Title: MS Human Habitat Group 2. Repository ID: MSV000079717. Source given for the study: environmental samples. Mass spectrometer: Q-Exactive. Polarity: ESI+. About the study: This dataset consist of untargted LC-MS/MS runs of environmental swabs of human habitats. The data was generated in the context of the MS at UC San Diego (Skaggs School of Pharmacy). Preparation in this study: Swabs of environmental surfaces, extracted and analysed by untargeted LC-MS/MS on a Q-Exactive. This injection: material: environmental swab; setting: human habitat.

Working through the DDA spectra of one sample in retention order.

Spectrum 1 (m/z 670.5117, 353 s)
89.0602   100 (C4H9O2+)
87.0446   84 (C4H7O2+)
85.1017   39 (C6H13+)
133.0860   23 (C6H13O3+)
257.2472   18 (C16H33O2+)
117.0913   16 (C6H13O2+)
177.1121   14 (C8H17O4+)
131.1068   12 (C7H15O2+)
97.1016   11 (C7H13+)
670.5109   7 (precursor)
-> Ion C34H72NO11+, likely [M+NH4]+ of C34H68O11; structure open. Confidence 0.80.
Structure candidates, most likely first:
- C=COCCOCCOCCOCCOCCOCCOCCOCCOCCOCCOCCCCCCCCCCCC as [M+NH4]+: 11%
- CCCCCCCCCCCCOCCOCCOCCOCCOCCOCCOCCOCCOCCOCCOCCN as [M+H]+: 6%
- none of these: 83%

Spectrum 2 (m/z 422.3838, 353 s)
85.1017   100 (C6H13+)
89.0602   76
103.0757   54 (C5H11O2+)
87.0810   46 (C5H11O+)
271.2629   45
133.0860   33
195.1226   32 (C8H19O5+)
405.3575   30 (C23H49O5+ (NH3 lost))
97.1016   21 (C7H13+)
99.1172   18 (C7H15+)
-> Ion C23H52NO5+, likely [M+NH4]+ of C23H48O5; structure open. Likely class: Organooxygen compounds. Confidence 0.93.
Structure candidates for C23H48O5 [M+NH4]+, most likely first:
- CCCCCCCCCCCCOCCOCC(C)OCC(C)OCC(C)O (in silico): 17%
- none of these: 83%

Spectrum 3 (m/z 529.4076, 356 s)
529.4073   100 (precursor)
89.0602   10
133.0860   5
85.1018   3 (C6H13+)
81.0712   2
177.1122   1
117.0915   1 (C6H13O2+)
87.0448   1 (C4H7O2+)
95.0860   1 (C7H11+)
90.0645   1
-> Ion C28H58NaO7+, likely [M+Na]+ of C28H58O7; structure open. Another ion of the same compound would help confirm this. Confidence 0.93.

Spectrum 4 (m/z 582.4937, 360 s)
89.0602   100
131.1067   24 (C7H15O2+)
85.1017   23 (C6H13+)
257.2472   20 (C16H33O2+)
315.2891   15 (C19H39O3+)
87.0446   9 (C4H7O2+)
117.0912   6 (C6H13O2+)
97.1016   5 (C7H13+)
90.0635   5
258.2507   4
-> Ion C31H68NO8+, likely [M+NH4]+ of C31H64O8; structure open. Likely class: Organooxygen compounds. Confidence 0.95.

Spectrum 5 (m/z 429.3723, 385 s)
429.3723   100 (precursor)
95.0860   12 (C7H11+)
411.3607   11 (C29H47O+ (H2O lost))
81.0704   11 (C6H9+)
175.1118   7 (C12H15O+)
159.1172   6 (C12H15+)
393.3505   5 (C29H45+ (2 H2O lost))
109.1018   5 (C8H13+)
135.1170   5 (C10H15+)
107.0860   5 (C8H11+)
-> Ion C29H49O2+, likely [M+H]+ of C29H48O2; structure open. Confidence 0.95.
Structure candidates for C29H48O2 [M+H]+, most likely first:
- CCC(CCC(C)C1CCC2C3C(=O)C=C4CC(O)CCC4(C)C3CCC12C)C(C)C: 46%
- Stigmastane-3,6-dione, CCC(CCC(C)C1CCC2C3CC(=O)C4CC(=O)CCC4(C)C3CCC12C)C(C)C: 8%
- CCC(CCC(C)C1CCC2C3C(C=O)=C4CC(O)CCC4(C)C3CCC12C)C(C)C: 4%
- CCC(CCC(C)C1CCC2C3C(=O)C(=O)C4CCCCC4(C)C3CCC12C)C(C)C: 3%
- none of these: 39%

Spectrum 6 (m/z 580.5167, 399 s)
85.1018   100 (C6H13+)
117.0915   41 (C6H13O2+)
89.0603   38
313.3101   23 (C20H41O2+)
255.2720   16
99.1184   15
133.0877   14
83.0868   10
97.1021   10 (C7H13+)
175.1338   8 (C9H19O3+)
-> Ion C32H70NO7+, likely [M+NH4]+ of C32H66O7; structure open. Likely class: Organooxygen compounds. Confidence 0.93.
Structure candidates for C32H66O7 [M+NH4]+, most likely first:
- CCCCCCCCCCCCCCOCC(C)OCC(C)OCC(C)OCC(C)OCC(C)OCC(C)O (in silico): 19%
- none of these: 81%

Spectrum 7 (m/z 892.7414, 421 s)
597.4877   100 (C39H65O4+)
81.0704   78 (C6H9+)
95.0860   72 (C7H11+)
93.0704   58 (C7H9+)
595.4722   53 (C39H63O4+)
121.1014   46 (C9H13+)
598.4893   45
109.1016   42 (C8H13+)
107.0858   35 (C8H11+)
79.0548   35 (C6H7+)
-> Lipid: TG 54:8 (C57H94O6, [M+NH4]+).
